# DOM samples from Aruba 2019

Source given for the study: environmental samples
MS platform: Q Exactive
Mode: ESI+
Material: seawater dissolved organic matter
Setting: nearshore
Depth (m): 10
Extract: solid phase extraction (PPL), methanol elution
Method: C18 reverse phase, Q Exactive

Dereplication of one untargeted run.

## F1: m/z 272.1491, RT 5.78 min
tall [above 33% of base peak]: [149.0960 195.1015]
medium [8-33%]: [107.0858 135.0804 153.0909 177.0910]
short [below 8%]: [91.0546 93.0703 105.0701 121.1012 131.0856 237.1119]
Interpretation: The ion is C13H22NO5+. Estimated probability 1.00.
Fragment ions: m/z 107.0858 C8H11+; m/z 121.1012 C9H13+; m/z 131.0856 C10H11+; m/z 135.0804 C9H11O+; m/z 149.0960 C10H13O+; m/z 153.0909 C9H13O2+; m/z 177.0910 C11H13O2+ loss of C2H9NO3; m/z 195.1015 C11H15O3+ loss of C2H7NO2

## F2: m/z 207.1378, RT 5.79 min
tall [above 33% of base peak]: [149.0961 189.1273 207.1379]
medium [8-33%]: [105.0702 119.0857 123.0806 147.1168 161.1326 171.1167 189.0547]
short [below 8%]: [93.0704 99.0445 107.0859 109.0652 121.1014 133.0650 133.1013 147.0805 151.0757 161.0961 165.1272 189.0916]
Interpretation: Ion C13H19O2+, likely [M+H]+ of C13H18O2; structure open. Estimated probability 0.79.
Ranked candidates for C13H18O2 [M+H]+: 4-Oxo-b-ionone, CC(=O)C=CC1=C(C)C(=O)CCC1(C)C (0.07); CC1=CCC2(O1)C(C)=CC(=O)CC2(C)C (0.06); 3,5,5-trimethyl-4-[(E)-3-oxobut-1-enyl]cyclohex-3-en-1-one, CC(=O)C=CC1=C(C)CC(=O)CC1(C)C (0.05); something else (0.82)
Fragment ions: m/z 93.0704 C7H9+; m/z 99.0445 C5H7O2+; m/z 105.0702 C8H9+; m/z 107.0859 C8H11+; m/z 109.0652 C7H9O+ loss of C6H10O; m/z 119.0857 C9H11+ loss of C4H8O2; m/z 121.1014 C9H13+ loss of C4H6O2; m/z 123.0806 C8H11O+ loss of C5H8O; m/z 133.0650 C9H9O+ loss of C4H10O; m/z 133.1013 C10H13+ loss of C3H6O2; m/z 147.0805 C10H11O+ loss of C3H8O; m/z 147.1168 C11H15+ loss of C2H4O2; m/z 149.0961 C10H13O+ loss of C3H6O; m/z 151.0757 C9H11O2+ loss of C4H8; m/z 161.0961 C11H13O+ loss of C2H6O; m/z 161.1326 C12H17+ loss of CH2O2; m/z 165.1272 C11H17O+ loss of C2H2O; m/z 171.1167 C13H15+ loss of 2 H2O; m/z 189.1273 C13H17O+ loss of H2O; m/z 207.1379 C13H19O2+ precursor

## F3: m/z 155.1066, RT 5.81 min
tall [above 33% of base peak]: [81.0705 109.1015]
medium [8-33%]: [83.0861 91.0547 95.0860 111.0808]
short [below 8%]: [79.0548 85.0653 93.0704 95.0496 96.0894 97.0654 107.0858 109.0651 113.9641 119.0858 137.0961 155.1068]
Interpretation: The ion is C9H15O2+. Estimated probability 1.00.
Fragment ions: m/z 79.0548 C6H7+ loss of C3H8O2; m/z 81.0705 C6H9+ loss of C3H6O2; m/z 83.0861 C6H11+ loss of C3H4O2; m/z 85.0653 C5H9O+ loss of C4H6O; m/z 91.0547 C7H7+ loss of C2H8O2; m/z 93.0704 C7H9+ loss of C2H6O2; m/z 95.0496 C6H7O+ loss of C3H8O; m/z 95.0860 C7H11+ loss of C2H4O2; m/z 97.0654 C6H9O+ loss of C3H6O; m/z 107.0858 C8H11+ loss of CH4O2; m/z 109.0651 C7H9O+ loss of C2H6O; m/z 109.1015 C8H13+ loss of CH2O2; m/z 111.0808 C7H11O+ loss of C2H4O; m/z 119.0858 C9H11+ loss of 2 H2O; m/z 137.0961 C9H13O+ loss of H2O; m/z 155.1068 C9H15O2+ precursor

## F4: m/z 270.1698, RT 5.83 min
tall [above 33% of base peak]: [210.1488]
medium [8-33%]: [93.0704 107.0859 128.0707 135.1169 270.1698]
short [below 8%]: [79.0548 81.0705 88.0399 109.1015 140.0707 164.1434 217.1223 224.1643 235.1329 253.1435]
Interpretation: Ion C14H24NO4+, likely [M+H]+ of C14H23NO4; structure open. Estimated probability 0.95.
Ranked candidates for C14H23NO4 [M+H]+: CC(C)=CCCC(C)=CCNC(CC(=O)O)C(=O)O (0.08); CCC=CCC=CCCCNC(CC(=O)O)C(=O)O (in silico) (0.03); something else (0.89)
Fragment ions: m/z 79.0548 C6H7+; m/z 81.0705 C6H9+; m/z 93.0704 C7H9+; m/z 107.0859 C8H11+; m/z 109.1015 C8H13+; m/z 128.0707 C6H10NO2+; m/z 135.1169 C10H15+; m/z 164.1434 C11H18N+; m/z 210.1488 C12H20NO2+ loss of C2H4O2; m/z 224.1643 C13H22NO2+ loss of CH2O2; m/z 235.1329 C14H19O3+ loss of H2O + NH3; m/z 270.1698 C14H24NO4+ precursor

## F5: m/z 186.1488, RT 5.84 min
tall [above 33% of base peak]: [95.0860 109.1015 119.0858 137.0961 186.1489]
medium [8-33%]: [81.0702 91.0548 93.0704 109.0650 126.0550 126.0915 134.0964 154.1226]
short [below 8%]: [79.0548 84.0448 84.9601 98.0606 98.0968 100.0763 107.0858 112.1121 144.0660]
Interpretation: The ion is C10H20NO2+. Estimated probability 1.00.
Fragment ions: m/z 79.0548 C6H7+; m/z 81.0702 C6H9+; m/z 84.0448 C4H6NO+; m/z 91.0548 C7H7+ loss of C3H13NO2; m/z 93.0704 C7H9+ loss of C3H11NO2; m/z 95.0860 C7H11+ loss of C3H9NO2; m/z 98.0606 C5H8NO+ loss of C5H12O; m/z 98.0968 C6H12N+ loss of C4H8O2; m/z 100.0763 C5H10NO+ loss of C5H10O; m/z 107.0858 C8H11+ loss of C2H9NO2; m/z 109.0650 C7H9O+ loss of C3H11NO; m/z 109.1015 C8H13+ loss of C2H7NO2; m/z 112.1121 C7H14N+ loss of C3H6O2; m/z 119.0858 C9H11+ loss of CH9NO2; m/z 126.0915 C7H12NO+ loss of C3H8O; m/z 134.0964 C9H12N+ loss of CH8O2; m/z 137.0961 C9H13O+ loss of CH7NO; m/z 154.1226 C9H16NO+ loss of CH4O; m/z 186.1489 C10H20NO2+ precursor

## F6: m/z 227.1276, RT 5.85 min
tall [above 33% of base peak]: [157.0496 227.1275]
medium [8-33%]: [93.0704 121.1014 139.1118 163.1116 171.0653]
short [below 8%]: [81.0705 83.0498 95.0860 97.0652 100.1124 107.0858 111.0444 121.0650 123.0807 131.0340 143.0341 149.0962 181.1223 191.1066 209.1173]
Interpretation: The ion is C12H19O4+. Estimated probability 0.99.
Fragment ions: m/z 81.0705 C6H9+; m/z 83.0498 C5H7O+; m/z 93.0704 C7H9+; m/z 95.0860 C7H11+; m/z 97.0652 C6H9O+; m/z 107.0858 C8H11+; m/z 111.0444 C6H7O2+; m/z 121.0650 C8H9O+; m/z 121.1014 C9H13+; m/z 123.0807 C8H11O+; m/z 131.0340 C5H7O4+ loss of C7H12; m/z 139.1118 C9H15O+ loss of C3H4O3; m/z 143.0341 C6H7O4+ loss of C6H12; m/z 149.0962 C10H13O+ loss of C2H6O3; m/z 157.0496 C7H9O4+ loss of C5H10; m/z 163.1116 C11H15O+ loss of CH2O2 + H2O; m/z 171.0653 C8H11O4+ loss of C4H8; m/z 181.1223 C11H17O2+ loss of CH2O2; m/z 191.1066 C12H15O2+ loss of 2 H2O; m/z 209.1173 C12H17O3+ loss of H2O; m/z 227.1275 C12H19O4+ precursor

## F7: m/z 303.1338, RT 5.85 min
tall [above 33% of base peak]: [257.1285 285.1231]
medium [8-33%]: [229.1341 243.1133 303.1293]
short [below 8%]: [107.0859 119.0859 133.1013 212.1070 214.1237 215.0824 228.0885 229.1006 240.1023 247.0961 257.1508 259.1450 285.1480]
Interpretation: The ion is C16H19N2O4+. Estimated probability 1.00.
Fragment ions: m/z 212.1070 C14H14NO+ loss of C2H5NO3; m/z 214.1237 C14H16NO+ loss of C2H3NO3; m/z 229.1341 C14H17N2O+ loss of C2H2O3; m/z 243.1133 C14H15N2O2+ loss of C2H4O2; m/z 247.0961 C14H15O4+ loss of C2H4N2; m/z 257.1285 C15H17N2O2+ loss of CH2O2; m/z 285.1231 C16H17N2O3+ loss of H2O

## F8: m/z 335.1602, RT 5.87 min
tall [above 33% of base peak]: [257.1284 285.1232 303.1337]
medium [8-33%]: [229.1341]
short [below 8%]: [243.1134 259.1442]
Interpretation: Ion C17H23N2O5+, likely [M+H]+ of C17H22N2O5; structure open. Estimated probability 0.93.
Fragment ions: m/z 229.1341 C14H17N2O+; m/z 243.1134 C14H15N2O2+ loss of C3H8O3; m/z 257.1284 C15H17N2O2+ loss of C2H6O3; m/z 259.1442 C15H19N2O2+ loss of C2H4O3; m/z 285.1232 C16H17N2O3+ loss of CH6O2; m/z 303.1337 C16H19N2O4+ loss of CH4O

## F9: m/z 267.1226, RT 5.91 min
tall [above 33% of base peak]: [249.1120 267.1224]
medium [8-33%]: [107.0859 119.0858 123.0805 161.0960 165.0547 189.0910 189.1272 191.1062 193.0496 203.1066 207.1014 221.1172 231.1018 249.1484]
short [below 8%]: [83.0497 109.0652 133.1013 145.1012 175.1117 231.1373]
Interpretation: Ion C14H19O5+, likely [M+H]+ of C14H18O5; structure open. Estimated probability 0.88.
Fragment ions: m/z 83.0497 C5H7O+; m/z 107.0859 C8H11+; m/z 109.0652 C7H9O+; m/z 119.0858 C9H11+; m/z 123.0805 C8H11O+; m/z 133.1013 C10H13+; m/z 145.1012 C11H13+; m/z 161.0960 C11H13O+; m/z 165.0547 C9H9O3+; m/z 175.1117 C12H15O+ loss of C2H4O4; m/z 189.0910 C12H13O2+ loss of C2H6O3; m/z 189.1272 C13H17O+ loss of CH2O4; m/z 191.1062 C12H15O2+ loss of C2H4O3; m/z 193.0496 C10H9O4+ loss of C4H10O; m/z 203.1066 C13H15O2+ loss of CH2O2 + H2O; m/z 207.1014 C12H15O3+ loss of C2H4O2; m/z 221.1172 C13H17O3+ loss of CH2O2; m/z 231.1018 C14H15O3+ loss of 2 H2O; m/z 249.1120 C14H17O4+ loss of H2O; m/z 267.1224 C14H19O5+ precursor

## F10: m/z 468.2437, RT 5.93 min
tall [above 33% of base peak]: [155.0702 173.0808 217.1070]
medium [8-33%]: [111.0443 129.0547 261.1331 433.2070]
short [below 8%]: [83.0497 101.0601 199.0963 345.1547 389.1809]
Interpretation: Ion C20H38NO11+, likely [M+NH4]+ of C20H34O11; structure open. Estimated probability 0.97.
Ranked candidates for C20H34O11 [M+NH4]+: O=C(O)CCCCC(=O)OCCOCCOCCOCCOC(=O)CCCCC(=O)O (0.07); O=C(CCCCC(=O)OCCOCCOC(=O)CCCCC(=O)OCCO)OCCO (in silico) (0.05); something else (0.88)
Fragment ions: m/z 83.0497 C5H7O+; m/z 101.0601 C5H9O2+; m/z 111.0443 C6H7O2+; m/z 129.0547 C6H9O3+; m/z 155.0702 C8H11O3+; m/z 173.0808 C8H13O4+; m/z 199.0963 C10H15O4+; m/z 217.1070 C10H17O5+; m/z 261.1331 C12H21O6+; m/z 389.1809 C18H29O9+ loss of C2H9NO2; m/z 433.2070 C20H33O10+ loss of H2O + NH3

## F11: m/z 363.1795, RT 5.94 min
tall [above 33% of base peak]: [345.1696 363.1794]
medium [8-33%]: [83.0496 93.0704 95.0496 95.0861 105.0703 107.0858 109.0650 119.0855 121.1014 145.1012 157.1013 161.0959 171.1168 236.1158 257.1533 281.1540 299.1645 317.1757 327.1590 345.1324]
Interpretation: The ion is C20H27O6+. Estimated probability 1.00.
Fragment ions: m/z 83.0496 C5H7O+; m/z 93.0704 C7H9+; m/z 95.0496 C6H7O+; m/z 95.0861 C7H11+; m/z 105.0703 C8H9+; m/z 107.0858 C8H11+; m/z 109.0650 C7H9O+; m/z 119.0855 C9H11+; m/z 121.1014 C9H13+; m/z 145.1012 C11H13+; m/z 157.1013 C12H13+; m/z 161.0959 C11H13O+; m/z 171.1168 C13H15+; m/z 257.1533 C17H21O2+; m/z 281.1540 C19H21O2+ loss of CH6O4; m/z 299.1645 C19H23O3+ loss of CH2O2 + H2O; m/z 317.1757 C19H25O4+ loss of CH2O2; m/z 327.1590 C20H23O4+ loss of 2 H2O; m/z 345.1696 C20H25O5+ loss of H2O; m/z 363.1794 C20H27O6+ precursor

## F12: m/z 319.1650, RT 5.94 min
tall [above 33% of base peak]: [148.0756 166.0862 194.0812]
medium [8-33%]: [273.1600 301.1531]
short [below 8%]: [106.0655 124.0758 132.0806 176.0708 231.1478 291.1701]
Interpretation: Ion C17H23N2O4+, likely [M+H]+ of C17H22N2O4; structure open. Estimated probability 0.93.
Fragment ions: m/z 124.0758 C7H10NO+; m/z 148.0756 C9H10NO+; m/z 166.0862 C9H12NO2+; m/z 176.0708 C10H10NO2+; m/z 194.0812 C10H12NO3+; m/z 273.1600 C16H21N2O2+ loss of CH2O2

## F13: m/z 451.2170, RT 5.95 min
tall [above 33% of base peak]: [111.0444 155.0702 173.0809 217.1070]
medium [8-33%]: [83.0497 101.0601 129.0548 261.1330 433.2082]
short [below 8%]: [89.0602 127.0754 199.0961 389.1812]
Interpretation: Ion C20H35O11+, likely [M+H]+ of C20H34O11; structure open. Estimated probability 0.98.
Ranked candidates for C20H34O11 [M+H]+: O=C(O)CCCCC(=O)OCCOCCOC(=O)CCCCC(=O)OCCOCCO (in silico) (0.08); O=C(CCCCC(=O)OCCOCCOC(=O)CCCCC(=O)OCCO)OCCO (in silico) (0.06); something else (0.86)
Fragment ions: m/z 83.0497 C5H7O+; m/z 101.0601 C5H9O2+; m/z 111.0444 C6H7O2+; m/z 127.0754 C7H11O2+; m/z 129.0548 C6H9O3+; m/z 155.0702 C8H11O3+; m/z 173.0809 C8H13O4+; m/z 199.0961 C10H15O4+; m/z 217.1070 C10H17O5+; m/z 261.1330 C12H21O6+; m/z 389.1812 C18H29O9+ loss of C2H6O2; m/z 433.2082 C20H33O10+ loss of H2O

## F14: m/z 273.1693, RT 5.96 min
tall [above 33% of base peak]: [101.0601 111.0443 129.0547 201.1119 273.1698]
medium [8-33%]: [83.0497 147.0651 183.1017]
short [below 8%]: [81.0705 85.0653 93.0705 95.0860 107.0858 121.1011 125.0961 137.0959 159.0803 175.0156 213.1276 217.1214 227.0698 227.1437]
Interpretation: The ion is C14H25O5+. Estimated probability 0.98.
Fragment ions: m/z 81.0705 C6H9+; m/z 83.0497 C5H7O+; m/z 85.0653 C5H9O+; m/z 93.0705 C7H9+; m/z 95.0860 C7H11+; m/z 101.0601 C5H9O2+; m/z 107.0858 C8H11+; m/z 111.0443 C6H7O2+; m/z 121.1011 C9H13+; m/z 125.0961 C8H13O+; m/z 129.0547 C6H9O3+; m/z 137.0959 C9H13O+; m/z 147.0651 C6H11O4+; m/z 159.0803 C11H11O+; m/z 183.1017 C10H15O3+ loss of C4H10O2; m/z 201.1119 C10H17O4+ loss of C4H8O; m/z 273.1698 C14H25O5+ precursor

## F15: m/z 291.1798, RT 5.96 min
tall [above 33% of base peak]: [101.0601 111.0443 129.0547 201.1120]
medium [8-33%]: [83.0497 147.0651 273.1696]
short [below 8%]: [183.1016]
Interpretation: Ion C14H27O6+, likely [M+H]+ of C14H26O6; structure open. Estimated probability 1.00.
Ranked candidates for C14H26O6 [M+H]+: AA-BD2 linear, O=C(CCCCC(=O)OCCCCO)OCCCCO (0.12); bis(3-hydroxybutyl) hexanedioate, CC(O)CCOC(=O)CCCCC(=O)OCCC(C)O (0.06); bis(3-hydroxy-2-methylpropyl) hexanedioate, CC(CO)COC(=O)CCCCC(=O)OCC(C)CO (0.03); something else (0.79)
Fragment ions: m/z 83.0497 C5H7O+; m/z 101.0601 C5H9O2+; m/z 111.0443 C6H7O2+; m/z 129.0547 C6H9O3+; m/z 147.0651 C6H11O4+; m/z 201.1120 C10H17O4+ loss of C4H10O2; m/z 273.1696 C14H25O5+ loss of H2O

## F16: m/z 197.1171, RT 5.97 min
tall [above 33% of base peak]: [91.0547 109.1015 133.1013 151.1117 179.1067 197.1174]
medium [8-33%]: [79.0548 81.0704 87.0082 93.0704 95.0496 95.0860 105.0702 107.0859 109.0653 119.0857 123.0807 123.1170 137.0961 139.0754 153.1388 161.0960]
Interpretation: The ion is C11H17O3+. Estimated probability 1.00.
Ranked candidates for C11H16O3 [M+H]+: Loliolide, CC1(C)CC(O)CC2(C)OC(=O)C=C12 (0.27); 1-oxacyclododec-9-ene-2,12-dione, O=C1CC=CCCCCCCC(=O)O1 (0.04); something else (0.69)
Fragment ions: m/z 79.0548 C6H7+; m/z 81.0704 C6H9+; m/z 87.0082 C3H3O3+; m/z 91.0547 C7H7+; m/z 93.0704 C7H9+; m/z 95.0496 C6H7O+; m/z 95.0860 C7H11+; m/z 105.0702 C8H9+ loss of C3H8O3; m/z 107.0859 C8H11+ loss of C3H6O3; m/z 109.0653 C7H9O+ loss of C4H8O2; m/z 109.1015 C8H13+ loss of C3H4O3; m/z 119.0857 C9H11+ loss of C2H6O3; m/z 123.0807 C8H11O+ loss of C3H6O2; m/z 123.1170 C9H15+ loss of C2H2O3; m/z 133.1013 C10H13+ loss of CH2O2 + H2O; m/z 137.0961 C9H13O+ loss of C2H4O2; m/z 139.0754 C8H11O2+ loss of C3H6O; m/z 151.1117 C10H15O+ loss of CH2O2; m/z 161.0960 C11H13O+ loss of 2 H2O; m/z 179.1067 C11H15O2+ loss of H2O; m/z 197.1174 C11H17O3+ precursor

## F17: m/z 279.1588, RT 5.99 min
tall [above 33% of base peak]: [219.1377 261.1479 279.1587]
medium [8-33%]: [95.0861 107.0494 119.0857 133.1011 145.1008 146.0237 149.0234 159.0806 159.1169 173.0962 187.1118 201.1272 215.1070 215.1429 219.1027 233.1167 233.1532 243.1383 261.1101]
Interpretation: The ion is C16H23O4+. Estimated probability 1.00.
Fragment ions: m/z 95.0861 C7H11+; m/z 107.0494 C7H7O+; m/z 119.0857 C9H11+; m/z 133.1011 C10H13+; m/z 145.1008 C11H13+; m/z 149.0234 C8H5O3+; m/z 159.0806 C11H11O+; m/z 159.1169 C12H15+; m/z 173.0962 C12H13O+; m/z 187.1118 C13H15O+ loss of C3H8O3; m/z 201.1272 C14H17O+ loss of C2H6O3; m/z 215.1070 C14H15O2+ loss of C2H8O2; m/z 215.1429 C15H19O+ loss of CH2O2 + H2O; m/z 219.1027 C13H15O3+ loss of C3H8O; m/z 219.1377 C14H19O2+ loss of C2H4O2; m/z 233.1167 C14H17O3+ loss of C2H6O; m/z 233.1532 C15H21O2+ loss of CH2O2; m/z 243.1383 C16H19O2+ loss of 2 H2O; m/z 261.1479 C16H21O3+ loss of H2O; m/z 279.1587 C16H23O4+ precursor

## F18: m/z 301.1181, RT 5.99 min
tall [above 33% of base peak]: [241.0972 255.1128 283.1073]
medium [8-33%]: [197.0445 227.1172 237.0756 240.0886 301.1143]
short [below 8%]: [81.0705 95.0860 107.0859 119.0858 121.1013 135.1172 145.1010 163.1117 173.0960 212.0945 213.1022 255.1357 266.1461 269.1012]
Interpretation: Ion C16H17N2O4+, likely [M+H]+ of C16H16N2O4; structure open. Estimated probability 0.80.
Ranked candidates for C16H16N2O4 [M+H]+: C=CC1=C(C)C(=CC2=C(C)C(=CCC(=O)O)C(=O)N2)NC1=O (in silico) (0.05); C=CC1=C(C)C(=O)NC1=CC1=C(C)C(=CCC(=O)O)C(=O)N1 (in silico) (0.05); something else (0.90)
Fragment ions: m/z 81.0705 C6H9+; m/z 95.0860 C7H11+; m/z 107.0859 C8H11+; m/z 119.0858 C9H11+; m/z 121.1013 C9H13+; m/z 145.1010 C11H13+; m/z 173.0960 C12H13O+; m/z 213.1022 C13H13N2O+ loss of C3H4O3; m/z 227.1172 C14H15N2O+ loss of C2H2O3; m/z 240.0886 C14H12N2O2+•; m/z 241.0972 C14H13N2O2+ loss of C2H4O2; m/z 255.1128 C15H15N2O2+ loss of CH2O2; m/z 283.1073 C16H15N2O3+ loss of H2O

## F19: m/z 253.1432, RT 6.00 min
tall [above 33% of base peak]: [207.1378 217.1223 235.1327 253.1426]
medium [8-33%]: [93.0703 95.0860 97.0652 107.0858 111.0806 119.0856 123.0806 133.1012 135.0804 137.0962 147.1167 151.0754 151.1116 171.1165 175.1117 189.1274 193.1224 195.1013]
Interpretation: Ion C14H21O4+, likely [M+H]+ of C14H20O4; structure open. Estimated probability 0.86.
Fragment ions: m/z 93.0703 C7H9+; m/z 95.0860 C7H11+; m/z 97.0652 C6H9O+; m/z 107.0858 C8H11+; m/z 111.0806 C7H11O+; m/z 119.0856 C9H11+; m/z 123.0806 C8H11O+; m/z 133.1012 C10H13+; m/z 135.0804 C9H11O+; m/z 137.0962 C9H13O+; m/z 147.1167 C11H15+; m/z 151.0754 C9H11O2+; m/z 151.1116 C10H15O+; m/z 171.1165 C13H15+ loss of CH6O4; m/z 175.1117 C12H15O+ loss of C2H6O3; m/z 189.1274 C13H17O+ loss of CH2O2 + H2O; m/z 193.1224 C12H17O2+ loss of C2H4O2; m/z 195.1013 C11H15O3+ loss of C3H6O; m/z 207.1378 C13H19O2+ loss of CH2O2; m/z 217.1223 C14H17O2+ loss of 2 H2O; m/z 235.1327 C14H19O3+ loss of H2O; m/z 253.1426 C14H21O4+ precursor

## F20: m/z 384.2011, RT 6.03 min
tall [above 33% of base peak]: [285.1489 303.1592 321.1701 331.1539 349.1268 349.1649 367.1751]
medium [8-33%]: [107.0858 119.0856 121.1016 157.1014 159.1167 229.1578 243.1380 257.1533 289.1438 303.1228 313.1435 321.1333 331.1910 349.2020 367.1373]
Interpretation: Ion C19H30NO7+, likely [M+NH4]+ of C19H26O7; structure open. Estimated probability 0.94.
Fragment ions: m/z 107.0858 C8H11+; m/z 119.0856 C9H11+; m/z 121.1016 C9H13+; m/z 157.1014 C12H13+; m/z 159.1167 C12H15+; m/z 243.1380 C16H19O2+; m/z 257.1533 C17H21O2+; m/z 285.1489 C18H21O3+ loss of CH9NO4; m/z 289.1438 C17H21O4+ loss of C2H9NO3; m/z 303.1228 C17H19O5+ loss of C2H11NO2; m/z 303.1592 C18H23O4+ loss of CH7NO3; m/z 313.1435 C19H21O4+ loss of H9NO3; m/z 321.1333 C17H21O6+ loss of C2H9NO; m/z 321.1701 C18H25O5+ loss of CH5NO2; m/z 331.1539 C19H23O5+ loss of 2 H2O + NH3; m/z 349.1649 C19H25O6+ loss of H2O + NH3; m/z 367.1751 C19H27O7+ loss of NH3
